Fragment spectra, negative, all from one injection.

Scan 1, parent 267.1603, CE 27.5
mz:57.0344 int:0.05 <C3H5O->
mz:59.9851 int:0.02
mz:83.0503 int:0.16 <C5H7O->
mz:99.0453 int:1.00 <C5H7O2->
mz:137.0977 int:0.03
mz:175.1492 int:0.06 <C13H19->
mz:187.1496 int:0.06 <C14H19->
mz:193.1598 int:0.03
mz:205.1596 int:0.09 <C14H21O->
mz:207.1394 int:0.16 <C13H19O2->
mz:219.1392 int:0.19 <C14H19O2->
mz:231.1392 int:0.32 <C15H19O2->
mz:249.1497 int:0.65 <C15H21O3->
mz:250.1527 int:0.03
mz:267.1603 int:0.87 <C15H23O4- (precursor)>
What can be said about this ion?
Ion formula C15H23O4-; adduct and structure open.

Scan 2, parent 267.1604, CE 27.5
mz:153.0923 int:0.01 <C9H13O2->
mz:205.1601 int:0.01 <C14H21O->
mz:223.1700 int:0.01 <C14H23O2->
mz:249.1498 int:0.06 <C15H21O3->
mz:267.1602 int:1.00 <C15H23O4- (precursor)>
Identity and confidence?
Ion formula C15H23O4-; adduct and structure open.

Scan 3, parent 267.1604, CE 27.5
mz:56.0485 int:0.01
mz:57.0344 int:0.01 <C3H5O->
mz:59.0136 int:0.01 <C2H3O2->
mz:61.0418 int:0.01
mz:62.9206 int:0.01
mz:69.0347 int:0.06 <C4H5O->
mz:71.0139 int:0.01 <C3H3O2->
mz:71.0502 int:0.01 <C4H7O->
mz:73.0296 int:0.10 <C3H5O2->
mz:85.0296 int:0.02 <C4H5O2->
mz:87.0451 int:0.02 <C4H7O2->
mz:113.0246 int:0.07 <C5H5O3->
mz:123.0823 int:0.01 <C8H11O->
mz:138.1698 int:0.01
mz:179.1071 int:0.01 <C11H15O2->
mz:193.1237 int:0.05 <C12H17O2->
mz:203.1443 int:0.08 <C14H19O->
mz:205.1597 int:0.01 <C14H21O->
mz:207.1393 int:0.02 <C13H19O2->
mz:221.1544 int:0.01 <C14H21O2->
mz:223.1706 int:0.01 <C14H23O2->
mz:231.1386 int:0.01 <C15H19O2->
mz:249.1507 int:0.05 <C15H21O3->
mz:251.1306 int:0.01
mz:265.1432 int:0.01
mz:267.1603 int:1.00 <C15H23O4- (precursor)>
What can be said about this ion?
Ion formula C15H23O4-; adduct and structure open.

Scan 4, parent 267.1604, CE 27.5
mz:57.0345 int:0.01 <C3H5O->
mz:59.0139 int:0.01 <C2H3O2->
mz:69.0347 int:0.01 <C4H5O->
mz:71.0500 int:0.01 <C4H7O->
mz:83.0502 int:0.02 <C5H7O->
mz:87.0455 int:0.01 <C4H7O2->
mz:99.0453 int:0.09 <C5H7O2->
mz:137.0975 int:0.01 <C9H13O->
mz:175.1489 int:0.01 <C13H19->
mz:187.1488 int:0.01 <C14H19->
mz:191.1444 int:0.02 <C13H19O->
mz:193.1601 int:0.02 <C13H21O->
mz:205.1601 int:0.01 <C14H21O->
mz:207.1400 int:0.01 <C13H19O2->
mz:219.1385 int:0.02 <C14H19O2->
mz:221.1546 int:0.01 <C14H21O2->
mz:223.1699 int:0.01 <C14H23O2->
mz:231.1387 int:0.03 <C15H19O2->
mz:237.1489 int:0.01
mz:249.1498 int:0.11 <C15H21O3->
mz:250.1535 int:0.01
mz:267.1602 int:1.00 <C15H23O4- (precursor)>
What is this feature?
Ion formula C15H23O4-; adduct and structure open.

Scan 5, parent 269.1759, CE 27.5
mz:73.0295 int:0.02 <C3H5O2->
mz:149.1336 int:0.01 <C11H17->
mz:191.1445 int:0.01 <C13H19O->
mz:193.1599 int:0.12 <C13H21O->
mz:194.1631 int:0.01
mz:205.1602 int:0.01 <C14H21O->
mz:223.1700 int:0.01 <C14H23O2->
mz:237.1498 int:0.01 <C14H21O3->
mz:269.1759 int:1.00 <C15H25O4- (precursor)>
Best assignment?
Ion formula C15H25O4-; adduct and structure open. Likely class: Prenol lipids.

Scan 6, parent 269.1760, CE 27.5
mz:57.0345 int:0.07 <C3H5O->
mz:59.0137 int:0.01
mz:62.9641 int:0.01
mz:71.0502 int:0.23 <C4H7O->
mz:73.0295 int:0.01 <C3H5O2->
mz:79.9305 int:0.01
mz:113.0610 int:0.03 <C6H9O2->
mz:115.0401 int:0.01
mz:121.8693 int:0.01
mz:121.8784 int:0.01
mz:137.0973 int:0.12 <C9H13O->
mz:151.0766 int:0.01 <C9H11O2->
mz:151.1130 int:0.01
mz:153.1286 int:0.12 <C10H17O->
mz:162.1246 int:0.01
mz:181.1600 int:0.07 <C12H21O->
mz:186.9559 int:0.02
mz:207.1757 int:0.09 <C14H23O->
mz:223.1704 int:0.01
mz:225.1860 int:0.04 <C14H25O2->
mz:251.1652 int:0.17 <C15H23O3->
mz:252.1687 int:0.01
mz:269.1759 int:1.00 <C15H25O4- (precursor)>
Annotation?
Ion formula C15H25O4-; adduct and structure open.

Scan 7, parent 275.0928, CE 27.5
mz:79.9575 int:0.02
mz:105.0347 int:0.02
mz:133.0296 int:0.05 <C8H5O2->
mz:134.0377 int:0.08
mz:135.0449 int:0.02
mz:158.0374 int:0.04
mz:159.0455 int:0.05 <C10H7O2->
mz:162.0318 int:0.03
mz:172.0530 int:0.12 <C11H8O2-•>
mz:173.0609 int:0.09 <C11H9O2->
mz:187.0417 int:0.05
mz:187.0765 int:1.00 <C12H11O2->
mz:188.0801 int:0.04
mz:201.0558 int:0.10 <C12H9O3->
mz:202.0636 int:0.19 <C12H10O3-•>
mz:204.0428 int:0.02
mz:213.0921 int:0.03
mz:231.1027 int:0.24 <C14H15O3->
mz:275.0941 int:0.14 <C15H15O5- (precursor)>
What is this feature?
Ion formula C15H15O5-; adduct and structure open.

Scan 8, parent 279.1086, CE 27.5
mz:58.0058 int:0.02
mz:59.0138 int:0.56 <C2H3O2->
mz:71.0139 int:0.28 <C3H3O2->
mz:71.0503 int:0.06 <C4H7O->
mz:72.9933 int:0.02
mz:73.0296 int:0.01
mz:83.0138 int:0.01
mz:85.0295 int:0.05 <C4H5O2->
mz:87.0088 int:0.02
mz:89.0245 int:0.34 <C3H5O3->
mz:95.0137 int:0.03 <C5H3O2->
mz:99.0089 int:0.01
mz:99.0453 int:0.21 <C5H7O2->
mz:101.0244 int:0.18 <C4H5O3->
mz:111.0202 int:0.02
mz:113.0246 int:0.12 <C5H5O3->
mz:117.0559 int:0.35 <C5H9O3->
mz:119.0351 int:0.15 <C4H7O4->
mz:131.0349 int:0.02
mz:143.0350 int:0.02 <C6H7O4->
mz:159.0667 int:0.01
mz:160.0269 int:0.01
mz:161.0454 int:0.01
mz:173.0463 int:0.01
mz:179.0565 int:0.02 <C6H11O6->
mz:191.0566 int:0.01
mz:243.0630 int:0.01
mz:279.1087 int:1.00 <C11H19O8- (precursor)>
Which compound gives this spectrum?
C11H19O8-; most likely C11H20O8 as [M-H]-. No structure assigned.

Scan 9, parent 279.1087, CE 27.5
mz:58.0058 int:0.04
mz:59.0138 int:1.00 <C2H3O2->
mz:71.0139 int:0.48 <C3H3O2->
mz:71.0501 int:0.04
mz:72.9930 int:0.03
mz:85.0297 int:0.10 <C4H5O2->
mz:89.0245 int:0.62 <C3H5O3->
mz:95.0138 int:0.04
mz:99.0453 int:0.09 <C5H7O2->
mz:101.0245 int:0.30 <C4H5O3->
mz:113.0246 int:0.21 <C5H5O3->
mz:117.0559 int:0.21 <C5H9O3->
mz:119.0351 int:0.25 <C4H7O4->
mz:143.0352 int:0.03
mz:179.0560 int:0.03
mz:279.1088 int:0.64 <C11H19O8- (precursor)>
Identity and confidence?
C11H19O8-; most likely C11H20O8 as [M-H]-. No structure assigned.

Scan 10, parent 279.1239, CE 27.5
mz:57.0345 int:0.13 <C3H5O->
mz:83.0503 int:0.04
mz:95.0505 int:0.02
mz:97.0295 int:0.11 <C5H5O2->
mz:97.0662 int:0.04 <C6H9O->
mz:107.0502 int:0.02
mz:109.0296 int:0.07 <C6H5O2->
mz:109.0661 int:0.08 <C7H9O->
mz:111.0452 int:0.05 <C6H7O2->
mz:119.0864 int:0.04 <C9H11->
mz:121.0662 int:0.05 <C8H9O->
mz:122.0375 int:0.22 <C7H6O2-•>
mz:123.0458 int:0.05 <C7H7O2->
mz:124.0531 int:0.21 <C7H8O2-•>
mz:125.0613 int:0.07 <C7H9O2->
mz:137.0610 int:0.14 <C8H9O2->
mz:139.0766 int:1.00 <C8H11O2->
mz:140.0802 int:0.02
mz:147.0814 int:0.05 <C10H11O->
mz:163.0766 int:0.03
mz:168.0793 int:0.25 <C9H12O3-•>
mz:171.0810 int:0.04 <C12H11O->
mz:175.1128 int:0.02
mz:177.1283 int:0.03
mz:187.1132 int:0.21 <C13H15O->
mz:190.0996 int:0.06
mz:202.1002 int:0.02
mz:205.1234 int:0.40 <C13H17O2->
mz:217.1240 int:0.03
mz:235.1346 int:0.06 <C14H19O3->
mz:249.1140 int:0.02
mz:279.1241 int:0.23 <C15H19O5- (precursor)>
What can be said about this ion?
C15H19O5-; most likely C15H20O5 as [M-H]-. No structure assigned.
Structure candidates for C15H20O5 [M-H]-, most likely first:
Phaseic acid, CC(C=CC1(O)C2(C)COC1(C)CC(=O)C2)=CC(=O)O, p=27%
CC(C=CC12OCC1(O)CC(=O)CC2(C)C)=CC(=O)O, p=4%
other, p=69%

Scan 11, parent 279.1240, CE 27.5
mz:96.9602 int:0.10
mz:99.0818 int:0.02
mz:137.0972 int:0.20 <C9H13O->
mz:173.1336 int:0.49 <C13H17->
mz:191.1441 int:0.03
mz:235.1341 int:1.00 <C14H19O3->
mz:236.1378 int:0.04
mz:279.1244 int:0.12 <C15H19O5- (precursor)>
Which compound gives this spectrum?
C15H19O5-; most likely C15H20O5 as [M-H]-. No structure assigned. Likely class: Prenol lipids.
Structure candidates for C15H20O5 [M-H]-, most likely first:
Koningic acid, CC(C)C1CCC2(CO2)C2C(=O)OCC(C(=O)O)=CC12, p=23%
C=C1C(=O)OC2C1CCC(C)C1(CCC(=O)O1)C2(C)O, p=5%
other, p=72%

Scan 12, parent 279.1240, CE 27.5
mz:57.0345 int:0.17 <C3H5O->
mz:83.0503 int:0.03
mz:95.0504 int:0.04 <C6H7O->
mz:97.0296 int:0.09 <C5H5O2->
mz:107.0506 int:0.02
mz:109.0296 int:0.07 <C6H5O2->
mz:109.0659 int:0.08 <C7H9O->
mz:111.0453 int:0.04
mz:119.0867 int:0.03
mz:121.0661 int:0.05 <C8H9O->
mz:122.0375 int:0.18 <C7H6O2-•>
mz:123.0453 int:0.04 <C7H7O2->
mz:124.0531 int:0.20 <C7H8O2-•>
mz:125.0611 int:0.05 <C7H9O2->
mz:137.0608 int:0.13 <C8H9O2->
mz:139.0766 int:1.00 <C8H11O2->
mz:147.0819 int:0.04
mz:163.0765 int:0.03
mz:168.0792 int:0.26 <C9H12O3-•>
mz:169.0868 int:0.03
mz:171.0822 int:0.03
mz:177.1287 int:0.02
mz:187.1129 int:0.22 <C13H15O->
mz:189.0921 int:0.02
mz:190.1002 int:0.06
mz:205.1233 int:0.38 <C13H17O2->
mz:217.1235 int:0.03
mz:235.1344 int:0.04 <C14H19O3->
mz:279.1227 int:0.10 <C15H19O5- (precursor)>
Best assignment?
C15H19O5-; most likely C15H20O5 as [M-H]-. No structure assigned.
Structure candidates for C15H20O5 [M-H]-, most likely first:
Phaseic acid, CC(C=CC1(O)C2(C)COC1(C)CC(=O)C2)=CC(=O)O, p=27%
CC(C=CC12OCC1(O)CC(=O)CC2(C)C)=CC(=O)O, p=4%
other, p=69%

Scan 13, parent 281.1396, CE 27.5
mz:57.0345 int:0.13 <C3H5O->
mz:58.0683 int:0.02
mz:59.0138 int:0.04 <C2H3O2->
mz:69.0344 int:0.05 <C4H5O->
mz:69.0941 int:0.05
mz:69.0983 int:0.13
mz:71.0138 int:0.02
mz:71.0501 int:0.03
mz:73.0298 int:0.04 <C3H5O2->
mz:83.0504 int:0.06 <C5H7O->
mz:96.9600 int:0.02
mz:97.0296 int:0.15 <C5H5O2->
mz:97.0658 int:0.04 <C6H9O->
mz:99.0453 int:0.82 <C5H7O2->
mz:100.0484 int:0.02
mz:101.0240 int:0.02
mz:111.0455 int:0.03
mz:113.0244 int:0.04 <C5H5O3->
mz:123.0823 int:0.03
mz:167.1077 int:0.04 <C10H15O2->
mz:175.1496 int:0.17 <C13H19->
mz:191.1447 int:0.03
mz:193.1601 int:0.04 <C13H21O->
mz:207.1396 int:0.05 <C13H19O2->
mz:219.1391 int:0.42 <C14H19O2->
mz:237.1496 int:0.84 <C14H21O3->
mz:238.1531 int:0.04
mz:263.1277 int:0.14
mz:281.1397 int:1.00 <C15H21O5- (precursor)>
What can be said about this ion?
Ion formula C15H21O5-; adduct and structure open.

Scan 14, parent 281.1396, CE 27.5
mz:57.0345 int:0.10 <C3H5O->
mz:59.0137 int:0.01 <C2H3O2->
mz:69.0347 int:0.01
mz:73.0293 int:0.01 <C3H5O2->
mz:81.0341 int:0.01
mz:83.0500 int:0.01
mz:85.0296 int:0.01 <C4H5O2->
mz:99.0458 int:0.01
mz:107.0866 int:0.04 <C8H11->
mz:113.0245 int:0.01 <C5H5O3->
mz:121.1021 int:0.04 <C9H13->
mz:129.9499 int:0.01
mz:137.0978 int:0.01 <C9H13O->
mz:165.8300 int:0.01
mz:191.1441 int:0.09 <C13H19O->
mz:201.1286 int:0.01 <C14H17O->
mz:219.1397 int:0.04 <C14H19O2->
mz:235.1341 int:0.19 <C14H19O3->
mz:236.1371 int:0.02
mz:237.1498 int:0.02 <C14H21O3->
mz:263.1283 int:0.02
mz:281.1396 int:1.00 <C15H21O5- (precursor)>
Which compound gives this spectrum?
Ion formula C15H21O5-; adduct and structure open.

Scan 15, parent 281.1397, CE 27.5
mz:57.0345 int:0.18 <C3H5O->
mz:59.0138 int:0.09 <C2H3O2->
mz:65.0397 int:0.05 <C5H5->
mz:69.0346 int:0.03 <C4H5O->
mz:83.0504 int:0.22 <C5H7O->
mz:87.0088 int:0.22 <C3H3O3->
mz:93.0345 int:0.02
mz:95.0501 int:0.08 <C6H7O->
mz:109.0659 int:0.03 <C7H9O->
mz:111.0453 int:0.09 <C6H7O2->
mz:111.0814 int:0.07 <C7H11O->
mz:121.0659 int:0.10 <C8H9O->
mz:123.0818 int:0.44 <C8H11O->
mz:124.0534 int:0.03
mz:134.0375 int:0.10 <C8H6O2-•>
mz:135.0816 int:0.03 <C9H11O->
mz:137.0619 int:0.02
mz:137.0971 int:0.06 <C9H13O->
mz:139.0765 int:0.08 <C8H11O2->
mz:145.1024 int:0.07 <C11H13->
mz:149.0606 int:0.03 <C9H9O2->
mz:151.0762 int:0.05 <C9H11O2->
mz:153.0922 int:0.06 <C9H13O2->
mz:169.0888 int:0.03
mz:169.1024 int:0.05 <C13H13->
mz:171.1180 int:0.44 <C13H15->
mz:172.1218 int:0.03
mz:178.0273 int:0.06
mz:189.1287 int:0.16 <C13H17O->
mz:193.0508 int:0.16 <C10H9O4->
mz:201.1287 int:0.19 <C14H17O->
mz:207.1392 int:0.10 <C13H19O2->
mz:219.1391 int:0.07 <C14H19O2->
mz:237.1496 int:0.63 <C14H21O3->
mz:238.1530 int:0.03
mz:281.1395 int:1.00 <C15H21O5- (precursor)>
Which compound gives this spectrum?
Ion formula C15H21O5-; adduct and structure open. Likely class: Prenol lipids.

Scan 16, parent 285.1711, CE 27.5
mz:57.0345 int:0.11 <C3H5O->
mz:69.0345 int:0.01 <C4H5O->
mz:84.0216 int:0.01
mz:87.0451 int:0.01 <C4H7O2->
mz:123.0817 int:0.06 <C8H11O->
mz:165.1286 int:0.02 <C11H17O->
mz:201.1285 int:0.03 <C14H17O->
mz:203.1441 int:0.02 <C14H19O->
mz:219.1391 int:0.03 <C14H19O2->
mz:221.1553 int:0.01 <C14H21O2->
mz:239.1418 int:0.01
mz:239.1655 int:0.08 <C14H23O3->
mz:256.0329 int:0.01
mz:267.1602 int:0.01 <C15H23O4->
mz:285.1709 int:1.00 <C15H25O5- (precursor)>
What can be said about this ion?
Ion formula C15H25O5-; adduct and structure open.

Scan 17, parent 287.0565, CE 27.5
mz:57.0346 int:0.13 <C3H5O->
mz:83.0139 int:0.12 <C4H3O2->
mz:93.0346 int:0.07 <C6H5O->
mz:109.0297 int:0.29 <C6H5O2->
mz:121.0297 int:0.21 <C7H5O2->
mz:124.0168 int:0.11
mz:125.0246 int:1.00 <C6H5O3->
mz:137.0246 int:0.55 <C7H5O3->
mz:147.0450 int:0.06
mz:149.0246 int:0.29 <C8H5O3->
mz:150.0324 int:0.10
mz:151.0399 int:0.11 <C8H7O3->
mz:159.0455 int:0.09 <C10H7O2->
mz:161.0245 int:0.23 <C9H5O3->
mz:164.0118 int:0.08
mz:165.0194 int:0.17 <C8H5O4->
mz:173.0607 int:0.16 <C11H9O2->
mz:174.0322 int:0.07
mz:175.0401 int:0.33 <C10H7O3->
mz:177.0195 int:0.07 <C9H5O4->
mz:177.0557 int:0.09
mz:183.0455 int:0.06 <C12H7O2->
mz:189.0559 int:0.09
mz:201.0558 int:0.35 <C12H9O3->
mz:203.0354 int:0.15 <C11H7O4->
mz:215.0714 int:0.09 <C13H11O3->
mz:217.0510 int:0.11
mz:219.0660 int:0.19
mz:225.0551 int:0.07
mz:241.0506 int:0.07
mz:243.0665 int:0.19 <C14H11O4->
mz:245.0455 int:0.06 <C13H9O5->
mz:258.0532 int:0.09
mz:259.0611 int:0.43
mz:269.0464 int:0.12 <C15H9O5->
mz:287.0562 int:0.73 <C15H11O6- (precursor)>
Which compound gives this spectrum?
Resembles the [M-H]- spectrum of 3`,4,4`,5,7-Pentahydroxyflavan (Oc1cc(O)c2c(c1)OC(c1ccc(O)c(O)c1)CC2O, m/z 289.0718); the precursor differs by -H2. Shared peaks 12, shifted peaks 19. So [M-H]- of C15H12O6. The link is tentative.

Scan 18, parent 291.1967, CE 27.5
mz:59.0137 int:0.01
mz:97.0660 int:0.01
mz:119.0502 int:0.03 <C8H7O->
mz:148.0895 int:0.01
mz:150.1049 int:0.01
mz:163.0401 int:0.02 <C9H7O3->
mz:163.1127 int:0.01 <C11H15O->
mz:165.1286 int:0.23 <C11H17O->
mz:166.1320 int:0.01
mz:175.1127 int:0.01
mz:176.1204 int:0.01
mz:191.1440 int:0.01
mz:217.1602 int:0.01
mz:247.2068 int:0.11 <C17H27O->
mz:248.2095 int:0.01
mz:273.1581 int:0.01
mz:273.1863 int:0.07 <C18H25O2->
mz:291.1967 int:1.00 <C18H27O3- (precursor)>
Annotation?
C18H27O3-; most likely C18H28O3 as [M-H]-. No structure assigned. Likely class: Fatty Acyls.
Structure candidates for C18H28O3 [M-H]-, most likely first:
8-[3-oxo-2-[(E)-pent-2-enyl]cyclopenten-1-yl]octanoic acid, CCC=CCC1=C(CCCCCCCC(=O)O)CCC1=O, p=28%
10-OPDA, CCC=CCC1C=CC(=O)C1CCCCCCCC(=O)O, p=12%
CCCCC=CC1CCC(=O)C1CC=CCCCC(=O)O, p=4%
other, p=56%

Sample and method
Source given for the study: Schisandra chinensis
Mass spectrometer: Q Exactive
Dataset: Reference metabolome of Schisandra chinensis, several tissues, redundant spectra removed
